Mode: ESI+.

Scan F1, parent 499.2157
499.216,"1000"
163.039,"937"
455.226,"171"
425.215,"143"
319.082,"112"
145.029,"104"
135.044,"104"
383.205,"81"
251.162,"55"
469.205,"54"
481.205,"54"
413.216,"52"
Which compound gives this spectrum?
C22H36NaO11+; most likely C22H36O11 as [M+Na]+. No structure assigned. Eluted at 9.5 min.
Peaks: 135.044 C8H7O2+; 145.029 C9H5O2+; 163.039 C9H7O3+; 251.162 C13H24NaO3+; 383.205 C18H32NaO7+; 425.215 C20H34NaO8+ (loss of C2H2O3); 455.226 C21H36NaO9+ (loss of CO2); 469.205 C21H34NaO10+ (loss of CH2O); 481.205 C22H34NaO10+ (loss of H2O); 499.216 C22H36NaO11+ (precursor)

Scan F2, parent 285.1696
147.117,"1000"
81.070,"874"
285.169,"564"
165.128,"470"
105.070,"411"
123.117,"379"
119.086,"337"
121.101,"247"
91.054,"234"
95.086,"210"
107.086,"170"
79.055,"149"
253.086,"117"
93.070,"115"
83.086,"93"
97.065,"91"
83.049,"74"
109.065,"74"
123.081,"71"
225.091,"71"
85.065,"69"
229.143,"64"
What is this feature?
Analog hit: FA 12:2;O2 | [M+H]+ | delta +56.0262 | +C3H4O. 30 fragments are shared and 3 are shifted. Ion C15H25O5+, neutral C15H24O5. The scaffold is a hypothesis. Eluted at 9.5 min.
Peaks: 79.055 C6H7+; 81.070 C6H9+; 83.049 C5H7O+; 83.086 C6H11+; 85.065 C5H9O+; 91.054 C7H7+; 93.070 C7H9+; 95.086 C7H11+; 97.065 C6H9O+; 105.070 C8H9+; 107.086 C8H11+; 109.065 C7H9O+; 119.086 C9H11+; 121.101 C9H13+; 123.081 C8H11O+; 123.117 C9H15+; 147.117 C11H15+; 165.128 C11H17O+; 229.143 C12H21O4+ (loss of C3H4O); 285.169 C15H25O5+ (precursor)

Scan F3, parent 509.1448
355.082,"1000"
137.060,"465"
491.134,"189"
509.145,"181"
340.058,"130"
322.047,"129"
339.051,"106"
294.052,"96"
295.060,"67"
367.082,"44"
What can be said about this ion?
Composition C27H25O10+; not identified further. Eluted at 9.5 min.
Peaks: 137.060 C8H9O2+; 295.060 C17H11O5+; 322.047 C18H10O6+•; 339.051 C18H11O7+; 340.058 C18H12O7+•; 355.082 C19H15O7+; 367.082 C20H15O7+; 491.134 C27H23O9+ (loss of H2O); 509.145 C27H25O10+ (precursor)

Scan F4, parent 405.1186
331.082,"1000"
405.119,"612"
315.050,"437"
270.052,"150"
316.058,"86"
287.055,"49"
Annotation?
C20H21O9+; most likely C20H20O9 as [M+H]+. No structure assigned. Eluted at 9.6 min.
Peaks: 270.052 C15H10O5+•; 287.055 C15H11O6+; 315.050 C16H11O7+ (loss of C4H10O2); 331.082 C17H15O7+ (loss of C3H6O2); 405.119 C20H21O9+ (precursor)

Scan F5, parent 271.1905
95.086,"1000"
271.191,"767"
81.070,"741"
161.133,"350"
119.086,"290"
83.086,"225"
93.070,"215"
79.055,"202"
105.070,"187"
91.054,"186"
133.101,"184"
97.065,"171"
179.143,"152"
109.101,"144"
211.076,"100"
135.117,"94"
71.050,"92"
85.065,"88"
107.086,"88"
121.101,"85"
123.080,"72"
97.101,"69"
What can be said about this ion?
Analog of MG 18:2; mass difference -84.0939, -C6H12. 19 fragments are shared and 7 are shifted. So [M+H]+ of C15H26O4. The formula is firmer than the structure. Eluted at 9.6 min.
Peaks: 79.055 C6H7+; 81.070 C6H9+; 83.086 C6H11+; 91.054 C7H7+; 93.070 C7H9+; 95.086 C7H11+; 97.065 C6H9O+; 97.101 C7H13+; 105.070 C8H9+; 107.086 C8H11+; 109.101 C8H13+; 119.086 C9H11+; 121.101 C9H13+; 133.101 C10H13+; 135.117 C10H15+; 161.133 C12H17+; 179.143 C12H19O+ (loss of C3H8O3); 271.191 C15H27O4+ (precursor)

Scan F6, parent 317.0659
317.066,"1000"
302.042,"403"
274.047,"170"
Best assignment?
Composition C16H13O7+; not identified further. Eluted at 9.6 min.
Peaks: 274.047 C14H10O6+•; 302.042 C15H10O7+•; 317.066 C16H13O7+ (precursor)

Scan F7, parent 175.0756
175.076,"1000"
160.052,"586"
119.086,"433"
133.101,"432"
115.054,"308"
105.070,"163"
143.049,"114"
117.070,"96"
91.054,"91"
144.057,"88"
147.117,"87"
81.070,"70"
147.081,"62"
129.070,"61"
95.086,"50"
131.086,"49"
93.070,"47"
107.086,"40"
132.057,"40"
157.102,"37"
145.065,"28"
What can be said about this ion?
Composition C11H11O2+; not identified further. Eluted at 9.6 min.
Peaks: 91.054 C7H7+ (loss of C4H4O2); 93.070 C7H9+ (loss of C4H2O2); 105.070 C8H9+ (loss of C3H2O2); 115.054 C9H7+ (loss of C2H4O2); 117.070 C9H9+ (loss of C2H2O2); 119.086 C9H11+ (loss of C2O2); 129.070 C10H9+ (loss of CH2O2); 131.086 C10H11+ (loss of CO2); 143.049 C10H7O+ (loss of CH4O); 144.057 C10H8O+•; 145.065 C10H9O+ (loss of CH2O); 147.081 C10H11O+ (loss of CO); 160.052 C10H8O2+•; 175.076 C11H11O2+ (precursor)

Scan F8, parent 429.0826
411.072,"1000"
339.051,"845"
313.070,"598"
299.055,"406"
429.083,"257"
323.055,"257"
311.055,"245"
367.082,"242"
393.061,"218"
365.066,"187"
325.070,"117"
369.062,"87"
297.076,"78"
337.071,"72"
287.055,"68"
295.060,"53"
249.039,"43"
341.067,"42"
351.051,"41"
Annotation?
C21H17O10+; most likely C21H16O10 as [M+H]+. No structure assigned. Eluted at 9.7 min.
Peaks: 249.039 C12H9O6+; 287.055 C15H11O6+; 295.060 C17H11O5+; 297.076 C17H13O5+; 299.055 C16H11O6+; 311.055 C17H11O6+; 313.070 C17H13O6+; 323.055 C18H11O6+; 325.070 C18H13O6+; 337.071 C19H13O6+ (loss of C2H4O4); 339.051 C18H11O7+ (loss of C3H6O3); 341.067 C18H13O7+ (loss of C3H4O3); 351.051 C19H11O7+ (loss of C2H6O3); 365.066 C20H13O7+ (loss of CH2O2 + H2O); 367.082 C20H15O7+ (loss of CH2O3); 369.062 C19H13O8+ (loss of C2H4O2); 393.061 C21H13O8+ (loss of 2 H2O); 411.072 C21H15O9+ (loss of H2O); 429.083 C21H17O10+ (precursor)

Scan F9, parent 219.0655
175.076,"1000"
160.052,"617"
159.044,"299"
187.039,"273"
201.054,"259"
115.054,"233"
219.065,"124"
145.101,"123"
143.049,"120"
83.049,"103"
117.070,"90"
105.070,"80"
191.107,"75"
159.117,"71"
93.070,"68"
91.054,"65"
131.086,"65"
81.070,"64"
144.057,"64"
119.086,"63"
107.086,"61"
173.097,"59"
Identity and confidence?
Composition C12H11O4+; not identified further. Eluted at 9.7 min.
Peaks: 83.049 C5H7O+; 91.054 C7H7+; 105.070 C8H9+; 115.054 C9H7+; 117.070 C9H9+; 119.086 C9H11+ (loss of C3O4); 131.086 C10H11+ (loss of C2O4); 143.049 C10H7O+ (loss of C2H4O3); 159.044 C10H7O2+ (loss of C2H4O2); 160.052 C10H8O2+•; 175.076 C11H11O2+ (loss of CO2); 187.039 C11H7O3+ (loss of CH4O); 201.054 C12H9O3+ (loss of H2O); 219.065 C12H11O4+ (precursor)

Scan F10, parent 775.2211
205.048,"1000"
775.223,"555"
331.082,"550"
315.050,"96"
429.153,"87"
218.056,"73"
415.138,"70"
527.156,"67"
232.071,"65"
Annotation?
No confident match or formula. Eluted at 9.7 min.

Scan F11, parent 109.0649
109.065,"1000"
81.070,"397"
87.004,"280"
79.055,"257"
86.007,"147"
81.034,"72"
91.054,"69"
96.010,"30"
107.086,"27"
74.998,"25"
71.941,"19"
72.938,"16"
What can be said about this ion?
Composition C7H9O+; not identified further. Eluted at 9.7 min.
Peaks: 79.055 C6H7+ (loss of CH2O); 81.034 C5H5O+ (loss of C2H4); 81.070 C6H9+ (loss of CO); 91.054 C7H7+ (loss of H2O); 109.065 C7H9O+ (precursor)

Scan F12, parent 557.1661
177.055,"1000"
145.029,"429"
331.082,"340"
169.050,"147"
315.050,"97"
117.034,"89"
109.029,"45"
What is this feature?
Formula C28H28O12 ([M+H]+), rings plus double bonds: 15. No structure assigned. Eluted at 9.7 min.
Peaks: 109.029 C6H5O2+; 117.034 C8H5O+; 145.029 C9H5O2+; 169.050 C8H9O4+; 177.055 C10H9O3+; 315.050 C16H11O7+; 331.082 C17H15O7+

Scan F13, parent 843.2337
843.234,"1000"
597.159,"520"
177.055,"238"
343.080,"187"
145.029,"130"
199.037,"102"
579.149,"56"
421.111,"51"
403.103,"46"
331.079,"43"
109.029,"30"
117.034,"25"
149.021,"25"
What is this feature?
C38H44NaO20+; most likely C38H44O20 as [M+Na]+. No structure assigned. Eluted at 9.7 min.
Peaks: 109.029 C6H5O2+; 117.034 C8H5O+; 145.029 C9H5O2+; 149.021 C6H6NaO3+; 177.055 C10H9O3+; 199.037 C10H8NaO3+; 331.079 C15H16NaO7+; 343.080 C16H16NaO7+; 403.103 C20H19O9+; 421.111 C18H22NaO10+; 843.234 C38H44NaO20+ (precursor)

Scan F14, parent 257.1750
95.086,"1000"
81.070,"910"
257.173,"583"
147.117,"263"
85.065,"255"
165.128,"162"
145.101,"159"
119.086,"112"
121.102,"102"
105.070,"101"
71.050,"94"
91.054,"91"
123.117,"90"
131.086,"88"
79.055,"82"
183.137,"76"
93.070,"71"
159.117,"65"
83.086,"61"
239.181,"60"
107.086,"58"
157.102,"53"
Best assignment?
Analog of FA 12:2;O2; mass difference +28.0313, +C2H4. (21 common, 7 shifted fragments) Formula C14H24O4, [M+H]+. The link is tentative. Eluted at 9.7 min.
Peaks: 71.050 C4H7O+; 79.055 C6H7+; 81.070 C6H9+; 83.086 C6H11+; 85.065 C5H9O+; 91.054 C7H7+; 93.070 C7H9+; 95.086 C7H11+; 105.070 C8H9+; 107.086 C8H11+; 119.086 C9H11+; 121.102 C9H13+; 123.117 C9H15+; 145.101 C11H13+; 147.117 C11H15+; 157.102 C12H13+; 165.128 C11H17O+ (loss of C3H8O3); 257.173 C14H25O4+ (precursor)

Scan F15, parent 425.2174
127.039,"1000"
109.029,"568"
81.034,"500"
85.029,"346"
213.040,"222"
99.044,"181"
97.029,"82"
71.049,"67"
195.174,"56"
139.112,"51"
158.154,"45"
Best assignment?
Composition C22H33O8+; not identified further. Eluted at 9.8 min.
Peaks: 71.049 C4H7O+; 81.034 C5H5O+; 85.029 C4H5O2+; 97.029 C5H5O2+; 99.044 C5H7O2+; 109.029 C6H5O2+; 127.039 C6H7O3+; 139.112 C9H15O+; 195.174 C13H23O+; 213.040 C9H9O6+

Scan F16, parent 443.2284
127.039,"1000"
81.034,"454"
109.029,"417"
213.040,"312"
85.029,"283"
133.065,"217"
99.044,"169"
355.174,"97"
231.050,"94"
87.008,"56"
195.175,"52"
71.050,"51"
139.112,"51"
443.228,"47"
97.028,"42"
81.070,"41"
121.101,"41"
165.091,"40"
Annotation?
Composition C22H35O9+; not identified further. Eluted at 9.8 min.
Peaks: 71.050 C4H7O+; 81.034 C5H5O+; 81.070 C6H9+; 85.029 C4H5O2+; 87.008 C3H3O3+; 97.028 C5H5O2+; 99.044 C5H7O2+; 109.029 C6H5O2+; 121.101 C9H13+; 127.039 C6H7O3+; 133.065 C9H9O+; 139.112 C9H15O+; 165.091 C10H13O2+; 195.175 C13H23O+; 213.040 C9H9O6+; 231.050 C9H11O7+; 443.228 C22H35O9+ (precursor)

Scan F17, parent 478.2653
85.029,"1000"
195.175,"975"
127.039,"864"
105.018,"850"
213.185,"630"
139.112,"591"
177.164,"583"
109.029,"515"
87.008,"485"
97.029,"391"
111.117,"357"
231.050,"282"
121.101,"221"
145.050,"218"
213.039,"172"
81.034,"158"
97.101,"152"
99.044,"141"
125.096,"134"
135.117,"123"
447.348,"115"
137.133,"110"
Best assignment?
C22H40NO10+; most likely C22H36O10 as [M+NH4]+. No structure assigned. Eluted at 9.8 min.
Peaks: 81.034 C5H5O+; 85.029 C4H5O2+; 87.008 C3H3O3+; 97.029 C5H5O2+; 97.101 C7H13+; 99.044 C5H7O2+; 105.018 C3H5O4+; 109.029 C6H5O2+; 111.117 C8H15+; 121.101 C9H13+; 125.096 C8H13O+; 127.039 C6H7O3+; 135.117 C10H15+; 137.133 C10H17+; 139.112 C9H15O+; 145.050 C6H9O4+; 177.164 C13H21+; 195.175 C13H23O+; 213.039 C9H9O6+; 213.185 C13H25O2+; 231.050 C9H11O7+

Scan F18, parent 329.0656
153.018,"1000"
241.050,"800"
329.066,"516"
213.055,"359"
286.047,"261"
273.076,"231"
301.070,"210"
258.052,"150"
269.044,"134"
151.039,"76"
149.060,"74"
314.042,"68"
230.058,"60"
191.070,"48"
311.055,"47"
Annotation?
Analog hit: 4,6-dihydroxy-2-[(3-hydroxy-4-methoxyphenyl)methylidene]-1-benzofuran-3-one | COc1ccc(C=C2Oc3cc(O)cc(O)c3C2=O)cc1O | [M+H]+ | delta +27.9949 | +CO. 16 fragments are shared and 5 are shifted. Ion C17H13O7+, neutral C17H12O7. The formula is firmer than the structure. Eluted at 9.8 min.
Peaks: 149.060 C9H9O2+; 151.039 C8H7O3+; 153.018 C7H5O4+; 213.055 C13H9O3+; 241.050 C14H9O4+ (loss of C3H4O3); 258.052 C14H10O5+•; 269.044 C15H9O5+ (loss of C2H4O2); 273.076 C15H13O5+ (loss of C2O2); 286.047 C15H10O6+•; 301.070 C16H13O6+ (loss of CO); 311.055 C17H11O6+ (loss of H2O); 329.066 C17H13O7+ (precursor)

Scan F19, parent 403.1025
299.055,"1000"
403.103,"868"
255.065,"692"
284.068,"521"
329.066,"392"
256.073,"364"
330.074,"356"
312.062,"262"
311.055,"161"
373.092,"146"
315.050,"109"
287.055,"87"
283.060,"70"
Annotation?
C20H19O9+; most likely C20H18O9 as [M+H]+. No structure assigned. Eluted at 9.9 min.
Peaks: 255.065 C15H11O4+; 256.073 C15H12O4+•; 283.060 C16H11O5+; 284.068 C16H12O5+•; 287.055 C15H11O6+; 299.055 C16H11O6+; 311.055 C17H11O6+ (loss of C3H8O3); 312.062 C17H12O6+•; 315.050 C16H11O7+ (loss of C4H8O2); 329.066 C17H13O7+ (loss of C3H6O2); 330.074 C17H14O7+•; 373.092 C19H17O8+ (loss of CH2O); 403.103 C20H19O9+ (precursor)

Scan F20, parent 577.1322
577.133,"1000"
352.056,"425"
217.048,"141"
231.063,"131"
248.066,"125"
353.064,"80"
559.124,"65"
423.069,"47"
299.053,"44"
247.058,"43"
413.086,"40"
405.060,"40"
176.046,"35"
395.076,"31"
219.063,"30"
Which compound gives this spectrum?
C28H26NaO12+; most likely C28H26O12 as [M+Na]+. No structure assigned. Eluted at 10.0 min.
Peaks: 217.048 C10H10NaO4+; 219.063 C10H12NaO4+; 231.063 C11H12NaO4+; 247.058 C11H12NaO5+; 248.066 C11H13NaO5+•; 299.053 C14H12NaO6+; 352.056 C17H13NaO7+•; 353.064 C17H14NaO7+; 395.076 C21H15O8+; 423.069 C20H16NaO9+; 559.124 C28H24NaO11+ (loss of H2O); 577.133 C28H26NaO12+ (precursor)

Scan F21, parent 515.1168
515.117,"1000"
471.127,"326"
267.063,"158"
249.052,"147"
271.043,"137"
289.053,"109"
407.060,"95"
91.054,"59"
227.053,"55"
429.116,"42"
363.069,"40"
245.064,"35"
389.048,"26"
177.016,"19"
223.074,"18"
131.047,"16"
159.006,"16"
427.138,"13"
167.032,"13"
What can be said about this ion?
C23H24NaO12+; most likely C23H24O12 as [M+Na]+. No structure assigned. Eluted at 10.0 min.
Peaks: 91.054 C7H7+; 131.047 C7H8NaO+; 159.006 C7H4NaO3+; 167.032 C6H8NaO4+; 177.016 C7H6NaO4+; 223.074 C13H12NaO2+; 227.053 C8H12NaO6+; 245.064 C8H14NaO7+; 249.052 C14H10NaO3+; 267.063 C14H12NaO4+; 271.043 C9H12NaO8+; 289.053 C9H14NaO9+; 363.069 C15H16NaO9+; 389.048 C16H14NaO10+; 429.116 C20H22NaO9+ (loss of C3H2O3); 471.127 C22H24NaO10+ (loss of CO2); 515.117 C23H24NaO12+ (precursor)
Ranked candidates for C23H24O12 [M+Na]+: 16% O=C(O)CC(=O)OCC1OC(Oc2cccc(O)c2C(=O)OCc2ccccc2)C(O)C(O)C1O (in silico); 84% none of these

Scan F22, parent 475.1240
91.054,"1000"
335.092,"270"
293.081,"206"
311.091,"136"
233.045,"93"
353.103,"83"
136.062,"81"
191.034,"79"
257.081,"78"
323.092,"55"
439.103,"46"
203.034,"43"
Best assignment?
Tentative composition C23H23O11+. Eluted at 10.0 min.
Peaks: 91.054 C7H7+; 191.034 C10H7O4+; 203.034 C11H7O4+; 233.045 C12H9O5+; 257.081 C15H13O4+; 293.081 C18H13O4+; 311.091 C18H15O5+; 323.092 C19H15O5+; 335.092 C20H15O5+; 353.103 C20H17O6+; 439.103 C23H19O9+ (loss of 2 H2O)

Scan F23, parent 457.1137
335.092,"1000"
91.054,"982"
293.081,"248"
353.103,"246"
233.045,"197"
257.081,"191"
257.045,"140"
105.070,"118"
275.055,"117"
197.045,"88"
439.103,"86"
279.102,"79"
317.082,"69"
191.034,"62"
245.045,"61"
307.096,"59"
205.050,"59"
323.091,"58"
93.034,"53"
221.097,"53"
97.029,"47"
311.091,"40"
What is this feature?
Tentative composition C23H21O10+. Eluted at 10.1 min.
Peaks: 91.054 C7H7+; 93.034 C6H5O+; 97.029 C5H5O2+; 105.070 C8H9+; 191.034 C10H7O4+; 197.045 C9H9O5+; 205.050 C11H9O4+; 221.097 C16H13O+; 233.045 C12H9O5+; 245.045 C13H9O5+; 257.045 C14H9O5+; 257.081 C15H13O4+; 275.055 C14H11O6+; 279.102 C18H15O3+; 293.081 C18H13O4+; 307.096 C19H15O4+; 311.091 C18H15O5+; 317.082 C20H13O4+; 323.091 C19H15O5+; 335.092 C20H15O5+; 353.103 C20H17O6+; 439.103 C23H19O9+ (loss of H2O)

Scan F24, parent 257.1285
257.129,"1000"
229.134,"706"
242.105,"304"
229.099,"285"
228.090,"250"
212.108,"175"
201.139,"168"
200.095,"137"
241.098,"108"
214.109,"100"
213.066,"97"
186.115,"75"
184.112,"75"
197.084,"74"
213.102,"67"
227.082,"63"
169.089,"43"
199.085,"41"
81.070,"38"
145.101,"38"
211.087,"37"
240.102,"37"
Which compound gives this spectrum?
Composition C15H17N2O2+; not identified further. Eluted at 10.1 min.
Peaks: 81.070 C6H9+; 145.101 C11H13+; 184.112 C13H14N+ (loss of C2H3NO2); 186.115 C12H14N2+•; 197.084 C13H11NO+•; 200.095 C12H12N2O+•; 201.139 C13H17N2+ (loss of C2O2); 211.087 C13H11N2O+ (loss of C2H6O); 212.108 C14H14NO+ (loss of CH3NO); 213.066 C12H9N2O2+ (loss of C3H8); 213.102 C13H13N2O+ (loss of C2H4O); 227.082 C13H11N2O2+ (loss of C2H6); 228.090 C13H12N2O2+•; 229.134 C14H17N2O+ (loss of CO); 240.102 C15H14NO2+ (loss of NH3); 241.098 C14H13N2O2+ (loss of CH4); 242.105 C14H14N2O2+•; 257.129 C15H17N2O2+ (precursor)

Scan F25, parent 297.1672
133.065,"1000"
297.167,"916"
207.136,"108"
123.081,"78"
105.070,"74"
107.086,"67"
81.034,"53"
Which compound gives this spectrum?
Composition C14H26NaO5+; not identified further. Another ion of the same compound would help confirm this. Eluted at 10.1 min.
Peaks: 81.034 C5H5O+; 105.070 C8H9+; 107.086 C8H11+; 123.081 C8H11O+; 133.065 C9H9O+; 207.136 C11H20NaO2+ (loss of C3H6O3); 297.167 C14H26NaO5+ (precursor)

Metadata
Species named by the depositors: Solanum lycopersicum
Instrument: Q Exactive
Method: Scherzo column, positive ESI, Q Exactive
Extract: methanol-water (1:1)
Material: soil
Data set: Tomato Endophyte Positive Mode
Keywords: Tomato, Endophyte
